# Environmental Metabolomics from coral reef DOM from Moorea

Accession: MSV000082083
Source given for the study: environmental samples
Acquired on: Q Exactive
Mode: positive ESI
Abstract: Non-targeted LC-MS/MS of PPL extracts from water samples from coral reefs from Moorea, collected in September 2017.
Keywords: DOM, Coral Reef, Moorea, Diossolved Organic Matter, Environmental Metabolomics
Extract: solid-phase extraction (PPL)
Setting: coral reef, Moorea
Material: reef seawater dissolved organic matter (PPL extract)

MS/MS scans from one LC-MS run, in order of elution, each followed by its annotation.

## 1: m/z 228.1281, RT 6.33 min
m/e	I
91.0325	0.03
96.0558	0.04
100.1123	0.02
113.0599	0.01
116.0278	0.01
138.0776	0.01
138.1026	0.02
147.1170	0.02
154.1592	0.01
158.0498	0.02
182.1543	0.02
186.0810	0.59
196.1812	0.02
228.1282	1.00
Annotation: C9H17N5S, seen as [M+H]+. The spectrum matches Ametryn, CCNc1nc(NC(C)C)nc(SC)n1 (MSI level 2). Compound class: Organoheterocyclic compounds > Triazines.
Assigned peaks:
228.1282 = precursor
186.0810 = C6H12N5S+ loss of C3H6
138.1026 = C7H12N3+ loss of C2H6N2S
138.0776 = C5H8N5+ loss of C4H10S
116.0278 = C3H6N3S+
96.0558 = C4H6N3+
91.0325 = C2H7N2S+

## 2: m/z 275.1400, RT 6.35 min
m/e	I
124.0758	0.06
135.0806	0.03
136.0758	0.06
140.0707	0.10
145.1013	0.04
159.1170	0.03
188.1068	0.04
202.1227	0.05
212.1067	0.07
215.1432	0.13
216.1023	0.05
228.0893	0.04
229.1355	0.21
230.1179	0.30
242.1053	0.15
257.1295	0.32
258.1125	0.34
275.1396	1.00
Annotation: Ion C15H19N2O3+, likely [M+H]+ of C15H18N2O3; structure open. Confidence 0.84.
Assigned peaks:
275.1396 = precursor
258.1125 = C15H16NO3+ loss of NH3
257.1295 = C15H17N2O2+ loss of H2O
242.1053 = C14H14N2O2+•
230.1179 = C14H16NO2+ loss of CH3NO
228.0893 = C13H12N2O2+•
216.1023 = C13H14NO2+ loss of C2H5NO
212.1067 = C14H14NO+ loss of CH5NO2
202.1227 = C13H16NO+ loss of C2H3NO2
188.1068 = C12H14NO+ loss of C3H5NO2
159.1170 = C12H15+
145.1013 = C11H13+
140.0707 = C7H10NO2+
136.0758 = C8H10NO+
135.0806 = C9H11O+
124.0758 = C7H10NO+

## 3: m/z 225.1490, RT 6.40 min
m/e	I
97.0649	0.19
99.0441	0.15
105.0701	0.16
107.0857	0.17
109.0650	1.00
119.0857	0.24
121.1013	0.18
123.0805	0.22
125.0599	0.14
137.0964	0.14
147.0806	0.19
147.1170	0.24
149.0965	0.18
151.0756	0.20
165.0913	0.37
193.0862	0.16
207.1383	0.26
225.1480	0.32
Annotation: Composition C13H21O3+; not identified further. Confidence 1.00.
Assigned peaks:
225.1480 = precursor
207.1383 = C13H19O2+ loss of H2O
165.0913 = C10H13O2+ loss of C3H8O
151.0756 = C9H11O2+ loss of C4H10O
149.0965 = C10H13O+ loss of C3H8O2
147.1170 = C11H15+ loss of C2H6O3
147.0806 = C10H11O+ loss of C3H10O2
137.0964 = C9H13O+ loss of C4H8O2
125.0599 = C7H9O2+
123.0805 = C8H11O+
121.1013 = C9H13+
119.0857 = C9H11+
109.0650 = C7H9O+
107.0857 = C8H11+
105.0701 = C8H9+
99.0441 = C5H7O2+
97.0649 = C6H9O+

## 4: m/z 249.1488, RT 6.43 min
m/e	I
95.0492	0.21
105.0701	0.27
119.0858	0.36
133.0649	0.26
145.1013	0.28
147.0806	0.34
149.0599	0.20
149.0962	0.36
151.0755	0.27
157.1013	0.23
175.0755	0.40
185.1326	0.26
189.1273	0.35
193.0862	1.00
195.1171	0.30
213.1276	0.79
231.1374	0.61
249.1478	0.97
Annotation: Composition C15H21O3+; not identified further. Confidence 1.00.
Assigned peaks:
249.1478 = precursor
231.1374 = C15H19O2+ loss of H2O
213.1276 = C15H17O+ loss of 2 H2O
195.1171 = C15H15+ loss of 3 H2O
193.0862 = C11H13O3+ loss of C4H8
189.1273 = C13H17O+ loss of C2H4O2
185.1326 = C14H17+ loss of CH2O2 + H2O
175.0755 = C11H11O2+ loss of C4H10O
157.1013 = C12H13+ loss of C3H8O3
151.0755 = C9H11O2+ loss of C6H10O
149.0962 = C10H13O+
149.0599 = C9H9O2+
147.0806 = C10H11O+
145.1013 = C11H13+
133.0649 = C9H9O+
119.0858 = C9H11+
105.0701 = C8H9+
95.0492 = C6H7O+

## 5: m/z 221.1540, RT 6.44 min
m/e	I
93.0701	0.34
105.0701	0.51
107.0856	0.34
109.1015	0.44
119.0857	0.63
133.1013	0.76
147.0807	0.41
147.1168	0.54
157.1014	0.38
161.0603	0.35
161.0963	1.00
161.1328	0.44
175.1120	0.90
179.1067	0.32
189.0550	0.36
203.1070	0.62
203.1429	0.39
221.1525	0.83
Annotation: Composition C14H21O2+; not identified further. Confidence 1.00.
Assigned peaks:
221.1525 = precursor
203.1429 = C14H19O+ loss of H2O
179.1067 = C11H15O2+ loss of C3H6
175.1120 = C12H15O+ loss of C2H6O
161.1328 = C12H17+ loss of C2H4O2
161.0963 = C11H13O+ loss of C3H8O
157.1014 = C12H13+ loss of C2H8O2
147.1168 = C11H15+ loss of C3H6O2
147.0807 = C10H11O+ loss of C4H10O
133.1013 = C10H13+ loss of C4H8O2
119.0857 = C9H11+
109.1015 = C8H13+
107.0856 = C8H11+
105.0701 = C8H9+
93.0701 = C7H9+

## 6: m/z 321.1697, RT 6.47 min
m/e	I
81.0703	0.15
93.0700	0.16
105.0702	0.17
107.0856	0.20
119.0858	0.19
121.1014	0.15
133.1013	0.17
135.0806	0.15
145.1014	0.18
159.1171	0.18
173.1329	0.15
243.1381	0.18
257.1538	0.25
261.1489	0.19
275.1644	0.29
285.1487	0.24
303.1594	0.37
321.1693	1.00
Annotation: Ion C18H25O5+, likely [M+H]+ of C18H24O5; structure open. Confidence 0.88.
Assigned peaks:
321.1693 = precursor
303.1594 = C18H23O4+ loss of H2O
285.1487 = C18H21O3+ loss of 2 H2O
275.1644 = C17H23O3+ loss of CH2O2
261.1489 = C16H21O3+ loss of C2H4O2
257.1538 = C17H21O2+ loss of CH2O2 + H2O
243.1381 = C16H19O2+ loss of C2H6O3
173.1329 = C13H17+
159.1171 = C12H15+
145.1014 = C11H13+
135.0806 = C9H11O+
133.1013 = C10H13+
121.1014 = C9H13+
119.0858 = C9H11+
107.0856 = C8H11+
105.0702 = C8H9+
93.0700 = C7H9+
81.0703 = C6H9+

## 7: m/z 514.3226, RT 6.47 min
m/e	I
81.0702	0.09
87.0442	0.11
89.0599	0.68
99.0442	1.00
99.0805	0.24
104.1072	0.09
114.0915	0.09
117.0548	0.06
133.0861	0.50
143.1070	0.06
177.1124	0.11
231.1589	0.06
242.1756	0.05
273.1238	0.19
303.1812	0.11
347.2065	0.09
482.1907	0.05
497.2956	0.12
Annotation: Ion C23H48NO11+, likely [M+NH4]+ of C23H44O11; structure open. Confidence 0.94.
Assigned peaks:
497.2956 = C23H45O11+ loss of NH3
242.1756 = C13H24NO3+
231.1589 = C12H23O4+
177.1124 = C8H17O4+
143.1070 = C8H15O2+
133.0861 = C6H13O3+
117.0548 = C5H9O3+
99.0805 = C6H11O+
99.0442 = C5H7O2+
89.0599 = C4H9O2+
87.0442 = C4H7O2+
81.0702 = C6H9+

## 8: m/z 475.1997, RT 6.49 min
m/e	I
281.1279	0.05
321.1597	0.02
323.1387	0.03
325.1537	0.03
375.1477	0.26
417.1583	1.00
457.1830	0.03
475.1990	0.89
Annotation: Unknown.

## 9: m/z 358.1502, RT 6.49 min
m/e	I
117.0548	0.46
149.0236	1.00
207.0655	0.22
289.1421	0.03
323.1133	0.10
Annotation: Ion C16H24NO8+, likely [M+NH4]+ of C16H20O8; structure open. Class: Benzene and substituted derivatives. Confidence 0.96.
Assigned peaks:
323.1133 = C16H19O7+ loss of H2O + NH3
207.0655 = C11H11O4+
149.0236 = C8H5O3+
117.0548 = C5H9O3+

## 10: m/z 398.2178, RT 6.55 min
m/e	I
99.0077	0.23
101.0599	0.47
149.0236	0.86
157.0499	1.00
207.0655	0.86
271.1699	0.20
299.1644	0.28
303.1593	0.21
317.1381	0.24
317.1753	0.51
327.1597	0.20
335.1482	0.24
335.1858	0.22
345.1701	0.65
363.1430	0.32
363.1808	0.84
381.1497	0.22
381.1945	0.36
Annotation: Ion C20H32NO7+, likely [M+NH4]+ of C20H28O7; structure open. Confidence 0.97.
Assigned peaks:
363.1808 = C20H27O6+ loss of H2O + NH3
345.1701 = C20H25O5+ loss of 2 H2O + NH3
335.1858 = C19H27O5+ loss of CH5NO2
327.1597 = C20H23O4+ loss of H9NO3
317.1753 = C19H25O4+ loss of CH7NO3
317.1381 = C18H21O5+ loss of C2H11NO2
303.1593 = C18H23O4+ loss of C2H9NO3
299.1644 = C19H23O3+ loss of CH9NO4
271.1699 = C18H23O2+
207.0655 = C11H11O4+
157.0499 = C7H9O4+
149.0236 = C8H5O3+
101.0599 = C5H9O2+
99.0077 = C4H3O3+

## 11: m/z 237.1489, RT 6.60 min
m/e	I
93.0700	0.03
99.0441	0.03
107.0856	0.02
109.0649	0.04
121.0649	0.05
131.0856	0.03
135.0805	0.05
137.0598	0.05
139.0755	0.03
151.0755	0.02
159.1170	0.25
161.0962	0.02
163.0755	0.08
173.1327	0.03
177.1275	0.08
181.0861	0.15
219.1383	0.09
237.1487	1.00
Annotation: Composition C14H21O3+; not identified further. Confidence 1.00.
Assigned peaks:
237.1487 = precursor
219.1383 = C14H19O2+ loss of H2O
181.0861 = C10H13O3+ loss of C4H8
177.1275 = C12H17O+ loss of C2H4O2
173.1327 = C13H17+ loss of CH2O2 + H2O
163.0755 = C10H11O2+ loss of C4H10O
161.0962 = C11H13O+ loss of C3H8O2
159.1170 = C12H15+ loss of C2H6O3
151.0755 = C9H11O2+ loss of C5H10O
139.0755 = C8H11O2+ loss of C6H10O
137.0598 = C8H9O2+
135.0805 = C9H11O+
131.0856 = C10H11+
121.0649 = C8H9O+
109.0649 = C7H9O+
107.0856 = C8H11+
99.0441 = C5H7O2+
93.0700 = C7H9+

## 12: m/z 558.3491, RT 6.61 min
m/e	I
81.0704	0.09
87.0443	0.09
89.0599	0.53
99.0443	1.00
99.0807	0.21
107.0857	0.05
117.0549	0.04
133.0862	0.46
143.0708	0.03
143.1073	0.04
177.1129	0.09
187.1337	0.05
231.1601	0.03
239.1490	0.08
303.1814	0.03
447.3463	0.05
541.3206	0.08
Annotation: Ion C25H52NO12+, likely [M+NH4]+ of C25H48O12; structure open. Confidence 0.97.
Assigned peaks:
239.1490 = C10H23O6+
187.1337 = C10H19O3+
177.1129 = C8H17O4+
143.1073 = C8H15O2+
133.0862 = C6H13O3+
117.0549 = C5H9O3+
107.0857 = C8H11+
99.0807 = C6H11O+
99.0443 = C5H7O2+
89.0599 = C4H9O2+
87.0443 = C4H7O2+
81.0704 = C6H9+

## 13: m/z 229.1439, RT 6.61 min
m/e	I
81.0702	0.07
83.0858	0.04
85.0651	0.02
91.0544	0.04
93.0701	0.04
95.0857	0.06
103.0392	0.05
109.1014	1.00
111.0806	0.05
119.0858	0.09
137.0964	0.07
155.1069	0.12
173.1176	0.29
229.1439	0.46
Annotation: Ion C12H21O4+, likely [M+H]+ of C12H20O4; structure open. Confidence 0.92.
Assigned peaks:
229.1439 = precursor
173.1176 = C9H17O3+ loss of C3H4O
155.1069 = C9H15O2+ loss of C3H6O2
137.0964 = C9H13O+ loss of C3H8O3
119.0858 = C9H11+
111.0806 = C7H11O+
109.1014 = C8H13+
103.0392 = C4H7O3+
95.0857 = C7H11+
83.0858 = C6H11+
81.0702 = C6H9+

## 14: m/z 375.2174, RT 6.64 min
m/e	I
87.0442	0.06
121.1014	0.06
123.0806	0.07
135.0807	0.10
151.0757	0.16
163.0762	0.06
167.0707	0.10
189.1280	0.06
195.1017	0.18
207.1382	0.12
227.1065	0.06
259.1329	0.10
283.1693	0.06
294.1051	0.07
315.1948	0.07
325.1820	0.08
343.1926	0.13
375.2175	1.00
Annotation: Composition C22H31O5+; not identified further. Class: Prenol lipids. Confidence 1.00.
Assigned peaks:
375.2175 = precursor
283.1693 = C19H23O2+ loss of C3H8O3
259.1329 = C16H19O3+
227.1065 = C15H15O2+
207.1382 = C13H19O2+
195.1017 = C11H15O3+
189.1280 = C13H17O+
167.0707 = C9H11O3+
163.0762 = C10H11O2+
151.0757 = C9H11O2+
135.0807 = C9H11O+
123.0806 = C8H11O+
121.1014 = C9H13+
87.0442 = C4H7O2+
Structure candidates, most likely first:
COC1=CC(C)C2CC3OC(=O)CC4C(C)=C(OC)CC(C2(C)C1=O)C34C as [M+H]+ 19%
Nigakilactone B, COC1=CC(C)C2CC3OC(=O)CC4C(C)C(OC)C(O)C(C2(C)C1=O)C34C as [M+H-H2O]+ 13%
something else 68%

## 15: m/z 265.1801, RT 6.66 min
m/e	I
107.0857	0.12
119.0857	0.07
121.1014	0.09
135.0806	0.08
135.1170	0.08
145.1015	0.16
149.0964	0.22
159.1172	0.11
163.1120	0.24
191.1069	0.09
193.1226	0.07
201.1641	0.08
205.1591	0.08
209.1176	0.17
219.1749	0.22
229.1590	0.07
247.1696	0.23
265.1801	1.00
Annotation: Composition C16H25O3+; not identified further. Confidence 1.00.
Assigned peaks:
265.1801 = precursor
247.1696 = C16H23O2+ loss of H2O
229.1590 = C16H21O+ loss of 2 H2O
219.1749 = C15H23O+ loss of CH2O2
209.1176 = C12H17O3+ loss of C4H8
205.1591 = C14H21O+ loss of C2H4O2
201.1641 = C15H21+ loss of CH2O2 + H2O
193.1226 = C12H17O2+ loss of C4H8O
191.1069 = C12H15O2+ loss of C4H10O
163.1120 = C11H15O+
159.1172 = C12H15+
149.0964 = C10H13O+
145.1015 = C11H13+
135.1170 = C10H15+
135.0806 = C9H11O+
121.1014 = C9H13+
119.0857 = C9H11+
107.0857 = C8H11+

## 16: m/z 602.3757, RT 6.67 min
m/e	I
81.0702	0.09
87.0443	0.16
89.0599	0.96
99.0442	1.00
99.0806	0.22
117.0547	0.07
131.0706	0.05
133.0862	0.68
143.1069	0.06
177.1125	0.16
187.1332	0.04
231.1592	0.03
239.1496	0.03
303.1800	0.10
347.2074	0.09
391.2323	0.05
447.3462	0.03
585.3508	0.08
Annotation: Ion C27H56NO13+, likely [M+NH4]+ of C27H52O13; structure open. Confidence 1.00.
Assigned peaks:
303.1800 = C15H27O6+
187.1332 = C10H19O3+
177.1125 = C8H17O4+
143.1069 = C8H15O2+
133.0862 = C6H13O3+
131.0706 = C6H11O3+
117.0547 = C5H9O3+
99.0806 = C6H11O+
99.0442 = C5H7O2+
89.0599 = C4H9O2+
87.0443 = C4H7O2+
81.0702 = C6H9+

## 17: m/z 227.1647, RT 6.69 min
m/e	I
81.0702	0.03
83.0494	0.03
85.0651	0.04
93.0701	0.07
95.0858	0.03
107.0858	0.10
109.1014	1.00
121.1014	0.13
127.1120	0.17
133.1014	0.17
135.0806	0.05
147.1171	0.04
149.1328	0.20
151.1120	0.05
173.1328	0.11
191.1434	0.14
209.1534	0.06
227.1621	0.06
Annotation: Ion C13H23O3+, likely [M+H]+ of C13H22O3; structure open. Confidence 0.92.
Assigned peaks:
227.1621 = precursor
209.1534 = C13H21O2+ loss of H2O
191.1434 = C13H19O+ loss of 2 H2O
173.1328 = C13H17+ loss of 3 H2O
151.1120 = C10H15O+ loss of C3H8O2
149.1328 = C11H17+ loss of C2H6O3
133.1014 = C10H13+ loss of C3H10O3
127.1120 = C8H15O+
121.1014 = C9H13+
109.1014 = C8H13+
107.0858 = C8H11+
93.0701 = C7H9+
85.0651 = C5H9O+

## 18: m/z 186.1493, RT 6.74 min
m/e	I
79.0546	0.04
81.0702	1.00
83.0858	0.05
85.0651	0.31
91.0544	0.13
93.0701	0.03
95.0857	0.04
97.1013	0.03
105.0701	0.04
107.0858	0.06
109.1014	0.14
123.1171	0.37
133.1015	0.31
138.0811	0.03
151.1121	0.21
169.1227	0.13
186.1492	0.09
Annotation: Composition C10H20NO2+; not identified further. Confidence 1.00.
Assigned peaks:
186.1492 = precursor
169.1227 = C10H17O2+ loss of NH3
151.1121 = C10H15O+ loss of H2O + NH3
133.1015 = C10H13+ loss of 2 H2O + NH3
123.1171 = C9H15+ loss of CH5NO2
109.1014 = C8H13+ loss of C2H7NO2
107.0858 = C8H11+ loss of C2H9NO2
105.0701 = C8H9+ loss of C2H11NO2
95.0857 = C7H11+ loss of C3H9NO2
91.0544 = C7H7+ loss of C3H13NO2
85.0651 = C5H9O+
83.0858 = C6H11+
81.0702 = C6H9+
79.0546 = C6H7+

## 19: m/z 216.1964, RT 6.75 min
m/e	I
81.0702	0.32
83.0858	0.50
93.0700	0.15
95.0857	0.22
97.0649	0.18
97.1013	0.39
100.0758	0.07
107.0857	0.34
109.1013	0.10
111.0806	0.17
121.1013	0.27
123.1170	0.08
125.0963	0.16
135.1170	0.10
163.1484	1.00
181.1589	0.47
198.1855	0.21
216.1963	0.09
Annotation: Composition C12H26NO2+; not identified further. Confidence 1.00.
Assigned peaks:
216.1963 = precursor
198.1855 = C12H24NO+ loss of H2O
181.1589 = C12H21O+ loss of H2O + NH3
163.1484 = C12H19+ loss of 2 H2O + NH3
135.1170 = C10H15+ loss of C2H11NO2
123.1170 = C9H15+ loss of C3H11NO2
121.1013 = C9H13+ loss of C3H13NO2
111.0806 = C7H11O+
109.1013 = C8H13+
107.0857 = C8H11+
100.0758 = C5H10NO+
97.1013 = C7H13+
97.0649 = C6H9O+
95.0857 = C7H11+
93.0700 = C7H9+
83.0858 = C6H11+
81.0702 = C6H9+

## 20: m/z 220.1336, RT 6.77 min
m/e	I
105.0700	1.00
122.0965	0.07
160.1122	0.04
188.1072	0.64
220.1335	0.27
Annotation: Ion C13H18NO2+, likely [M+H]+ of C13H17NO2; structure open. Confidence 0.75.
Assigned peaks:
220.1335 = precursor
188.1072 = C12H14NO+ loss of CH4O
160.1122 = C11H14N+ loss of C2H4O2
122.0965 = C8H12N+ loss of C5H6O2
105.0700 = C8H9+

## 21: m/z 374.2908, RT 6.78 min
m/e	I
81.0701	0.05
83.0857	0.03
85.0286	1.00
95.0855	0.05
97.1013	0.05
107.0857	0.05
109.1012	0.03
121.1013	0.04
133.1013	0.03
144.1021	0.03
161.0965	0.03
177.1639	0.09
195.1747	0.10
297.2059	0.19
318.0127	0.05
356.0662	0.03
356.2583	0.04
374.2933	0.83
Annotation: acylcarnitine; CAR 13:0;O; C20H39NO5; [M+H]+.
Assigned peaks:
374.2933 = precursor
297.2059 = C17H29O4+ loss of C3H11NO
195.1747 = C13H23O+
177.1639 = C13H21+
107.0857 = C8H11+
97.1013 = C7H13+
95.0855 = C7H11+
85.0286 = C4H5O2+
81.0701 = C6H9+

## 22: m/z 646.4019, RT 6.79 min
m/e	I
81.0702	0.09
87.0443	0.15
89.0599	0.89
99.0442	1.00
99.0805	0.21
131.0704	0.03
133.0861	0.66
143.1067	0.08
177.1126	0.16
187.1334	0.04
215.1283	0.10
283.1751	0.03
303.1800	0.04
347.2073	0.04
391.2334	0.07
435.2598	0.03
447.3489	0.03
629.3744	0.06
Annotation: Ion C29H60NO14+, likely [M+NH4]+ of C29H56O14; structure open. Class: Carboxylic acids and derivatives. Confidence 0.98.
Assigned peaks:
629.3744 = C29H57O14+ loss of NH3
215.1283 = C11H19O4+
187.1334 = C10H19O3+
177.1126 = C8H17O4+
143.1067 = C8H15O2+
133.0861 = C6H13O3+
99.0805 = C6H11O+
99.0442 = C5H7O2+
89.0599 = C4H9O2+
87.0443 = C4H7O2+
81.0702 = C6H9+
Structure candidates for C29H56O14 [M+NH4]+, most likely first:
C#CCOCCOCCOCCOCCOCCOCCOCCOCCOCCOCCOCCOCCOCCO 21%
something else 79%

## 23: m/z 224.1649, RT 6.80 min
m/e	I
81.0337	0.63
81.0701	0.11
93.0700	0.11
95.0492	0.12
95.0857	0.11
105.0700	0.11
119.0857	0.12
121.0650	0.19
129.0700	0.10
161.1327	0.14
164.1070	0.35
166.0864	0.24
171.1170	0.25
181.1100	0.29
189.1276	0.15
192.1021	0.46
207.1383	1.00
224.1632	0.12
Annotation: Composition C13H22NO2+; not identified further. Confidence 0.91.
Assigned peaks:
224.1632 = precursor
207.1383 = C13H19O2+ loss of NH3
189.1276 = C13H17O+ loss of H2O + NH3
181.1100 = C10H15NO2+•
171.1170 = C13H15+ loss of 2 H2O + NH3
166.0864 = C9H12NO2+ loss of C4H10
164.1070 = C10H14NO+ loss of C3H8O
161.1327 = C12H17+ loss of CH5NO2
129.0700 = C10H9+ loss of C3H13NO2
121.0650 = C8H9O+
119.0857 = C9H11+
105.0700 = C8H9+
95.0857 = C7H11+
95.0492 = C6H7O+
93.0700 = C7H9+
81.0701 = C6H9+
81.0337 = C5H5O+

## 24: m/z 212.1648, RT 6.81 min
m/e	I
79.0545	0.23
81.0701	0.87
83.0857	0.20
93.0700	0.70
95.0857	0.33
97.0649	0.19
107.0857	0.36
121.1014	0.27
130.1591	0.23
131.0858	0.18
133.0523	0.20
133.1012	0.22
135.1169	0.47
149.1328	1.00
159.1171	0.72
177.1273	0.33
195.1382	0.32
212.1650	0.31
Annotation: Composition C12H22NO2+; not identified further. Confidence 1.00.
Assigned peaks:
212.1650 = precursor
195.1382 = C12H19O2+ loss of NH3
177.1273 = C12H17O+ loss of H2O + NH3
159.1171 = C12H15+ loss of 2 H2O + NH3
149.1328 = C11H17+ loss of CH5NO2
135.1169 = C10H15+ loss of C2H7NO2
133.1012 = C10H13+ loss of C2H9NO2
131.0858 = C10H11+ loss of C2H11NO2
130.1591 = C8H20N+ loss of C4H2O2
121.1014 = C9H13+ loss of C3H9NO2
107.0857 = C8H11+
97.0649 = C6H9O+
95.0857 = C7H11+
93.0700 = C7H9+
83.0857 = C6H11+
81.0701 = C6H9+
79.0545 = C6H7+

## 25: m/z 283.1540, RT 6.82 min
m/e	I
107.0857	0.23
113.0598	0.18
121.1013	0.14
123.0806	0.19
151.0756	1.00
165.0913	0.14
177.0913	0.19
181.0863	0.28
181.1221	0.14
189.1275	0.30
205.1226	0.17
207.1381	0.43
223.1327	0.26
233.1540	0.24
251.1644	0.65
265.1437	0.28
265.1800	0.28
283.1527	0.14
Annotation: Composition C15H23O5+; not identified further. Confidence 1.00.
Assigned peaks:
283.1527 = precursor
265.1437 = C15H21O4+ loss of H2O
223.1327 = C13H19O3+ loss of C2H4O2
207.1381 = C13H19O2+ loss of C2H4O3
205.1226 = C13H17O2+ loss of C2H6O3
189.1275 = C13H17O+ loss of C2H6O4
181.1221 = C11H17O2+
181.0863 = C10H13O3+
177.0913 = C11H13O2+
165.0913 = C10H13O2+
151.0756 = C9H11O2+
123.0806 = C8H11O+
121.1013 = C9H13+
113.0598 = C6H9O2+
107.0857 = C8H11+

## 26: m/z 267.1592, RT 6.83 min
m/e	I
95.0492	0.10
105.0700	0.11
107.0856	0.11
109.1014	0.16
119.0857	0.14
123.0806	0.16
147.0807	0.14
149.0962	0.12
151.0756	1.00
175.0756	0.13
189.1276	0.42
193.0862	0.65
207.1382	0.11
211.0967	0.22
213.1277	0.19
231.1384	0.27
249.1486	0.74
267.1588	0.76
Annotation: Composition C15H23O4+; not identified further. Confidence 1.00.
Assigned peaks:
267.1588 = precursor
249.1486 = C15H21O3+ loss of H2O
231.1384 = C15H19O2+ loss of 2 H2O
213.1277 = C15H17O+ loss of 3 H2O
211.0967 = C11H15O4+ loss of C4H8
207.1382 = C13H19O2+ loss of C2H4O2
193.0862 = C11H13O3+ loss of C4H10O
189.1276 = C13H17O+ loss of C2H6O3
151.0756 = C9H11O2+
149.0962 = C10H13O+
147.0807 = C10H11O+
123.0806 = C8H11O+
119.0857 = C9H11+
109.1014 = C8H13+
107.0856 = C8H11+
105.0700 = C8H9+
95.0492 = C6H7O+

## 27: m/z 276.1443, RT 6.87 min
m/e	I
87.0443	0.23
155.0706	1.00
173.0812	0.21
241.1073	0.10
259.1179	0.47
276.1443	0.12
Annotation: Composition C12H22NO6+; not identified further. Confidence 1.00.
Assigned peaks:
276.1443 = precursor
259.1179 = C12H19O6+ loss of NH3
241.1073 = C12H17O5+ loss of H2O + NH3
173.0812 = C8H13O4+
155.0706 = C8H11O3+
87.0443 = C4H7O2+

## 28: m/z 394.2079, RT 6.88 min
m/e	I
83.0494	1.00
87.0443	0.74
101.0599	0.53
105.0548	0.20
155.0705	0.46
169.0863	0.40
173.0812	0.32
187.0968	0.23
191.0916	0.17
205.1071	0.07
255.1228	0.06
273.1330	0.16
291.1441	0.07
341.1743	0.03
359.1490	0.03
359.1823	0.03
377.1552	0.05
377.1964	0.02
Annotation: Ion C17H32NO9+, likely [M+NH4]+ of C17H28O9; structure open. Class: Carboxylic acids and derivatives. Confidence 1.00.
Assigned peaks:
291.1441 = C13H23O7+
273.1330 = C13H21O6+
205.1071 = C9H17O5+
191.0916 = C8H15O5+
187.0968 = C9H15O4+
173.0812 = C8H13O4+
169.0863 = C9H13O3+
155.0705 = C8H11O3+
105.0548 = C4H9O3+
101.0599 = C5H9O2+
87.0443 = C4H7O2+
83.0494 = C5H7O+
Structure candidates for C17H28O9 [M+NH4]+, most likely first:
CCC(O)CC(=O)OC(C)CC(=O)OC(C)CC(=O)OC(C)CC(=O)O (in silico) 9%
COC(=O)CC(C)OC(=O)CC(C)OC(=O)CC(C)OC(=O)CC(C)O (in silico) 3%
something else 88%

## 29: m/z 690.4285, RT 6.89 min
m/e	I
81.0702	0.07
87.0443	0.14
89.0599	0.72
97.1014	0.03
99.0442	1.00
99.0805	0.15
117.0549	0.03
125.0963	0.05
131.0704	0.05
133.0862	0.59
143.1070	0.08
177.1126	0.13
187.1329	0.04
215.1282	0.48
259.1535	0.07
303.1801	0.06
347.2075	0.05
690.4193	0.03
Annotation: Ion C31H64NO15+, likely [M+NH4]+ of C31H60O15; structure open. Confidence 0.96.
Assigned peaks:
347.2075 = C17H31O7+
303.1801 = C15H27O6+
259.1535 = C13H23O5+
215.1282 = C11H19O4+
177.1126 = C8H17O4+
143.1070 = C8H15O2+
133.0862 = C6H13O3+
131.0704 = C6H11O3+
125.0963 = C8H13O+
99.0805 = C6H11O+
99.0442 = C5H7O2+
89.0599 = C4H9O2+
87.0443 = C4H7O2+
81.0702 = C6H9+
Structure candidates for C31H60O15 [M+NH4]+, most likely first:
C#CCOCCOCCOCCOCCOCCOCCOCCOCCOCCOCCOCCOCCOCCOCCO 19%
C=CC(=O)OCCOCCOCCOCCOCCOCCOCCOCCOCCOCCOCCOCCOCCOCC 6%
something else 75%
